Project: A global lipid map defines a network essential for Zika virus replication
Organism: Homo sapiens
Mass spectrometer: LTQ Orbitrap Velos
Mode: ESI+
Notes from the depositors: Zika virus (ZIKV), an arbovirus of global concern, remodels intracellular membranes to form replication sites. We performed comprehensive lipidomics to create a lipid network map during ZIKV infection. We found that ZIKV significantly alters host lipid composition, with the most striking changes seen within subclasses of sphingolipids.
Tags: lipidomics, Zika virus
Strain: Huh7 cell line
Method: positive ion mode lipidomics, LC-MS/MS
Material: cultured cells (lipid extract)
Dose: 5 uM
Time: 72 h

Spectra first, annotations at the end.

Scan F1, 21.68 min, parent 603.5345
strong (>30%): 603.5366 [C39H71O4+ (precursor)] 109.1013 [C8H13+] 95.0855 [C7H11+]
medium (5-30%): 265.2533 [C18H33O+] 263.2375 [C18H31O+] 247.2429 [C18H31+] 163.1486 [C12H19+] 151.1483 [C11H19+] 149.1328 [C11H17+] 137.1328 [C10H17+] 135.1172 [C10H15+] 123.1171 [C9H15+] 121.1014 [C9H13+] 111.1170 [C8H15+] 107.0857 [C8H11+] 97.1011 [C7H13+] 93.0698 [C7H9+]
weak (<5%): 339.2903 [C21H39O3+] 267.2691 [C18H35O+] 245.2271 189.1641 177.1644 [C13H21+] 175.1484 [C13H19+] 165.1643 [C12H21+] 161.1327 [C12H17+] 153.1276 [C10H17O+] 147.1173 [C11H15+] 139.1119 [C9H15O+] 133.1015 [C10H13+] 125.1323 [C9H17+] 119.0857 [C9H11+] 113.0959 [C7H13O+] 111.0810 [C7H11O+] 99.0802 97.0649 91.0543 [C7H7+]
Scan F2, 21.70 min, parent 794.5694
strong (>30%): 653.5521 [C43H73O4+]
medium (5-30%): 367.3213 [C23H43O3+] 264.2693 [C18H34N+] 184.0737 [C5H15NO4P+] 131.0858 [C10H11+] 119.0857 [C9H11+] 109.1013 [C8H13+] 95.0854 [C7H11+]
weak (<5%): 387.2902 356.2958 341.3058 [C21H41O3+] 330.2800 293.2845 267.2687 203.1801 201.1644 173.1329 164.0087 161.1328 159.1171 149.1325 147.1172 145.1015 137.1328 135.1171 133.1015 129.0700 123.1170 121.1014 117.0701 111.1168 107.0858 105.0700 [C8H9+] 97.1012 93.0697 [C7H9+] 91.0542 [C7H7+]
Scan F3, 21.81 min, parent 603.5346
strong (>30%): 603.5361 [C39H71O4+ (precursor)] 95.0854 [C7H11+]
medium (5-30%): 267.2688 [C18H35O+] 263.2373 [C18H31O+] 245.2274 [C18H29+] 163.1485 [C12H19+] 161.1327 [C12H17+] 149.1326 [C11H17+] 147.1173 [C11H15+] 137.1328 [C10H17+] 135.1172 [C10H15+] 133.1015 [C10H13+] 123.1171 [C9H15+] 121.1013 [C9H13+] 111.1169 [C8H15+] 109.1012 [C8H13+] 107.0856 [C8H11+] 97.1011 [C7H13+] 93.0698 [C7H9+]
weak (<5%): 339.2894 265.2530 [C18H33O+] 249.2592 [C18H33+] 247.2426 [C18H31+] 189.1643 177.1640 175.1483 [C13H19+] 165.1642 [C12H21+] 153.1271 151.1486 [C11H19+] 139.1122 [C9H15O+] 125.1325 119.0858 [C9H11+] 113.0964 [C7H13O+] 111.0809 105.0698 [C8H9+] 91.0542 [C7H7+]
Scan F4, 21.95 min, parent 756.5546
strong (>30%): 615.5355 [C40H71O4+] 341.3057 [C21H41O3+]
medium (5-30%): 327.2905 [C20H39O3+] 318.2798 [C21H36NO+] 257.2268 [C19H29+] 191.1800 [C14H23+] 135.1173 [C10H15+] 123.1170 [C9H15+] 121.1013 [C9H13+] 109.1013 [C8H13+] 107.0857 [C8H11+] 97.1011 [C7H13+] 95.0855 [C7H11+] 93.0698 [C7H9+]
weak (<5%): 395.3157 [C24H43O4+] 349.2738 339.2907 310.3111 275.2390 271.2408 267.2684 [C18H35O+] 184.0737 173.1328 164.0095 161.1326 159.1174 149.1329 145.1012 137.1333 131.0858 120.9668 119.0857 111.1166 105.0698 97.0652 91.0545
Scan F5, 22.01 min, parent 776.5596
strong (>30%): 385.2745 [C25H37O3+] 184.0737 [C5H15NO4P+]
medium (5-30%): 392.2933 [C20H43NO4P+] 294.3162 [C20H40N+] 186.0780 185.0772
weak (<5%): 161.1322 159.1178 147.1168 145.1015 143.0861 133.1016 131.0857 125.0000 121.1013 119.0858 117.0700 107.0858 105.0698 95.0854 93.0698 91.0541
Scan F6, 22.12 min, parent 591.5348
strong (>30%): 591.5360 [C38H71O4+ (precursor)] 95.0854 [C7H11+]
medium (5-30%): 265.2531 [C18H33O+] 253.2527 [C17H33O+] 251.2372 [C17H31O+] 149.1326 [C11H17+] 137.1329 [C10H17+] 135.1171 [C10H15+] 123.1170 [C9H15+] 121.1013 [C9H13+] 111.1168 [C8H15+] 109.1012 [C8H13+] 97.1011 [C7H13+]
weak (<5%): 449.3563 397.4696 341.3047 267.2692 [C18H35O+] 247.2429 [C18H31+] 239.2355 233.2264 [C17H29+] 191.1813 179.1791 177.1641 165.1638 [C12H21+] 163.1483 [C12H19+] 153.1273 [C10H17O+] 151.1487 [C11H19+] 141.1257 139.1120 [C9H15O+] 125.1326 [C9H17+] 121.0791 111.0810 107.0855 [C8H11+] 99.0806 94.8990 93.0696 [C7H9+]
Scan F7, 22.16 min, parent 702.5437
strong (>30%): 339.2903 [C21H39O3+]
medium (5-30%): 364.2623 [C18H39NO4P+] 313.2744 [C19H37O3+] 311.2589 [C19H35O3+] 266.2850 [C18H36N+]
weak (<5%): 392.2944 390.2782 [C20H41NO4P+] 294.3163 292.3004 284.2950 265.2534 257.2481 247.2425 163.1480 149.1328 137.1331 135.1172 123.1174 121.1014 [C9H13+] 111.1170 109.1013 107.0856 97.1010 95.0855 [C7H11+] 93.0702
Scan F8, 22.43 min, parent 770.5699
strong (>30%): 629.5516 [C41H73O4+] 341.3058 [C21H41O3+]
medium (5-30%): 630.5564 395.3164 [C24H43O4+] 342.3091 332.2959 [C22H38NO+] 271.2428 [C20H31+] 267.2688 [C18H35O+] 205.1957 [C15H25+] 135.1172 [C10H15+] 123.1171 [C9H15+] 121.1013 [C9H13+] 109.1013 [C8H13+] 107.0857 [C8H11+] 97.1012 [C7H13+] 95.0855 [C7H11+] 93.0699 [C7H9+]
weak (<5%): 363.2904 339.2906 310.3109 285.2800 249.2585 184.0740 173.1327 159.1172 149.1328 145.1015 137.1329 133.1015 131.0858 119.0857 117.0702 111.1169 105.0700 97.0647 91.0541
Scan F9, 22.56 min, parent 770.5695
strong (>30%): 629.5511 [C41H73O4+] 341.3055 [C21H41O3+]
medium (5-30%): 395.3166 [C24H43O4+] 332.2956 [C22H38NO+] 271.2428 [C20H31+] 267.2693 [C18H35O+] 205.1956 [C15H25+] 135.1171 [C10H15+] 121.1013 [C9H13+] 109.1012 [C8H13+] 107.0856 [C8H11+] 95.0854 [C7H11+] 93.0698 [C7H9+]
weak (<5%): 363.2894 [C23H39O3+] 345.2814 339.2911 310.3107 289.2527 285.2806 249.2582 173.1329 159.1174 149.1326 145.1014 137.1329 133.1017 131.0857 123.1170 [C9H15+] 119.0855 111.1168 105.0698 97.1011 [C7H13+] 97.0647 91.0540
Scan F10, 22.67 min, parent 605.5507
strong (>30%): 605.5511 [C39H73O4+ (precursor)] 109.1013 [C8H13+] 97.1011 [C7H13+] 95.0854 [C7H11+]
medium (5-30%): 267.2688 [C18H35O+] 265.2531 [C18H33O+] 247.2426 [C18H31+] 165.1640 [C12H21+] 151.1484 [C11H19+] 149.1328 [C11H17+] 137.1328 [C10H17+] 135.1171 [C10H15+] 123.1170 [C9H15+] 121.1013 [C9H13+] 111.1169 [C8H15+] 107.0856 [C8H11+] 93.0698 [C7H9+]
weak (<5%): 571.0428 341.3040 249.2587 [C18H33+] 205.1958 191.1798 179.1801 177.1642 [C13H21+] 167.1440 163.1484 [C12H19+] 153.1279 [C10H17O+] 139.1126 127.1115 125.1326 [C9H17+] 125.0960 111.0805 99.0802 97.0648
Scan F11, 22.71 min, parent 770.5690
strong (>30%): 727.5183 [C40H74NO8P+•] 629.5453 607.5582 164.0087
medium (5-30%): 770.5590 628.5353 627.5336 [C41H71O4+] 606.5583 [C35H77NO4P+] 341.3056 [C21H41O3+] 165.0128 120.9663
weak (<5%): 726.5165 647.5513 611.5800 605.5591 443.2510 442.2440 395.3214 332.2932 271.2426 267.2699 205.1956 184.0732 166.0131 145.9982 135.1179 122.9708 121.1015 109.1013 100.8942 97.1023 95.0857 93.0701
Scan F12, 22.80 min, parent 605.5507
strong (>30%): 605.5515 [C39H73O4+ (precursor)] 95.0855 [C7H11+]
medium (5-30%): 267.2689 [C18H35O+] 265.2533 [C18H33O+] 247.2431 [C18H31+] 149.1328 [C11H17+] 137.1327 [C10H17+] 135.1172 [C10H15+] 123.1171 [C9H15+] 121.1014 [C9H13+] 111.1169 [C8H15+] 109.1013 [C8H13+] 97.1011 [C7H13+]
weak (<5%): 592.8270 527.4513 401.9366 400.1991 293.3407 249.2582 [C18H33+] 193.1955 191.1813 179.1791 177.1659 167.1433 165.1640 [C12H21+] 163.1482 [C12H19+] 153.1277 [C10H17O+] 151.1485 [C11H19+] 139.1122 127.1122 125.1327 [C9H17+] 113.0963 111.0806 107.0856 [C8H11+] 99.0801 93.0699 [C7H9+]
Scan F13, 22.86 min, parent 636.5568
strong (>30%): 601.5177 [C39H69O4+ loss of H2O + NH3] 339.2902 [C21H39O3+] 337.2743 [C21H37O3+]
medium (5-30%): 365.3060 [C23H41O3+] 311.2607 265.2528 [C18H33O+] 245.2289 149.1331 [C11H17+] 135.1169 [C10H15+] 121.1009 [C9H13+] 109.1014 [C8H13+] 97.1011 [C7H13+] 95.0854 [C7H11+]
weak (<5%): 605.5146 [C38H69O5+ loss of CH5N] 423.9795 413.3061 329.0922 263.2361 247.2454 189.0354 175.1452 137.1770 123.1174 [C9H15+] 107.0858
Scan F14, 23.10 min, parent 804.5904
strong (>30%): 385.2747 [C25H37O3+] 184.0738 [C5H15NO4P+]
medium (5-30%): 420.3248 [C22H47NO4P+] 322.3478 [C22H44N+] 185.0773 145.1016 [C11H13+] 133.1015 [C10H13+] 131.0859 [C10H11+] 119.0857 [C9H11+] 107.0856 [C8H11+] 105.0699 [C8H9+] 95.0855 [C7H11+] 93.0699 [C7H9+] 91.0542 [C7H7+]
weak (<5%): 340.3573 201.1640 187.1480 186.0783 185.1327 183.1174 173.1330 171.1172 169.1018 161.1331 159.1174 [C12H15+] 157.1015 147.1173 147.0813 143.0857 135.1172 135.0804 129.0701 125.0002 121.1015 [C9H13+] 117.0701 [C9H9+] 109.1012
Scan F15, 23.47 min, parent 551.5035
strong (>30%): 551.5051 [C35H67O4+ (precursor)] 95.0855 [C7H11+]
medium (5-30%): 239.2377 [C16H31O+] 137.1329 [C10H17+] 123.1172 [C9H15+] 109.1014 [C8H13+] 97.1012 [C7H13+]
weak (<5%): 495.2676 439.2059 313.2734 267.2698 257.2490 240.2423 221.2272 [C16H29+] 211.2064 [C14H27O+] 179.1804 165.1643 [C12H21+] 151.1485 [C11H19+] 139.1486 125.1327 [C9H17+] 111.1170 [C8H15+] 99.0806
Scan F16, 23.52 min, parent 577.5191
strong (>30%): 577.5204 [C37H69O4+ (precursor)] 109.1013 [C8H13+] 95.0854 [C7H11+]
medium (5-30%): 265.2532 [C18H33O+] 247.2427 [C18H31+] 239.2375 [C16H31O+] 149.1328 [C11H17+] 137.1328 [C10H17+] 135.1172 [C10H15+] 123.1170 [C9H15+] 121.1013 [C9H13+] 111.1169 [C8H15+] 97.1011 [C7H13+]
weak (<5%): 321.2797 313.2737 [C19H37O3+] 237.2207 221.2269 [C16H29+] 205.1953 191.1796 179.1797 177.1647 167.1429 165.1639 [C12H21+] 163.1484 [C12H19+] 153.1279 151.1484 [C11H19+] 139.1479 139.1123 125.1326 [C9H17+] 113.0965 111.0807 [C7H11O+] 107.0856 [C8H11+] 99.0806 97.0647 93.0698 [C7H9+]
Scan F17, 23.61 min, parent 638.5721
strong (>30%): 339.2903 [C21H39O3+]
medium (5-30%): 603.5372 [C39H71O4+ loss of H2O + NH3] 311.2950 [C20H39O2+] 283.2637 [C18H35O2+] 265.2527 [C18H33O+] 121.1015 [C9H13+]
weak (<5%): 552.0660 515.3880 503.4668 466.0724 367.3257 266.2473 259.2654 247.2439 246.1335 218.1384 163.1493 149.1322 135.1174 [C10H15+] 123.1175 109.1013 [C8H13+] 97.1013 95.0856 [C7H11+] 90.9523
Scan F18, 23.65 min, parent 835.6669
strong (>30%): 652.6015
medium (5-30%): 776.5945 [C44H84NNaO6P+ loss of C3H9N] 146.9821 [C2H5NaO4P+]
weak (<5%): 835.6673 [C47H93N2NaO6P+ (precursor)] 630.6208 612.6094

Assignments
F1 (603.5345): C39H71O4+; most likely C39H72O5 as [M+H-H2O]+. No structure assigned.
F2 (794.5694): Composition C45H81NO8P+; not identified further.
F3 (603.5346): C39H71O4+; most likely C39H72O5 as [M+H-H2O]+. No structure assigned. (p = 0.92)
F4 (756.5546): [M+H]+ of PE 37:3, C42H78NO8P (rule-based lipid annotation).
F5 (776.5596): Composition C45H79NO7P+; not identified further.
F6 (591.5348): Composition C38H71O4+; not identified further. (p = 1.00)
F7 (702.5437): C39H77NO7P+; most likely C39H76NO7P as [M+H]+. No structure assigned. (p = 0.99)
F8 (770.5699): Level 3: PE 38:3 | C43H80NO8P | [M+H]+. Sum composition; the individual chains are not resolved.
F9 (770.5695): phosphatidylethanolamine; PE 38:3; C43H80NO8P; [M+H]+. Sum composition; the individual chains are not resolved.
F10 (605.5507): C39H73O4+; most likely C39H74O5 as [M+H-H2O]+. No structure assigned. (p = 0.95)
F11 (770.5690): C43H81NO8P+; most likely C43H80NO8P as [M+H]+. No structure assigned. (p = 0.91)
F12 (605.5507): Composition C39H73O4+; not identified further. Likely class: Glycerolipids. (p = 0.96)
F13 (636.5568): DG 18:1_18:2, C39H70O5, [M+NH4]+; diacylglycerol by its class-specific fragments. Chain lengths come from the fragments; sn-positions and double-bond positions are open.
F14 (804.5904): Composition C47H83NO7P+; not identified further. (p = 1.00)
F15 (551.5035): Composition C35H67O4+; not identified further. Likely class: Glycerolipids. (p = 1.00)
F16 (577.5191): Composition C37H69O4+; not identified further. Likely class: Glycerolipids. (p = 1.00)
F17 (638.5721): Lipid: DG 18:1_18:1 (C39H72O5, [M+NH4]+).
F18 (835.6669): Lipid SM 42:2;O2 (C47H93N2O6P, [M+Na]+); chains and positions are not fixed.
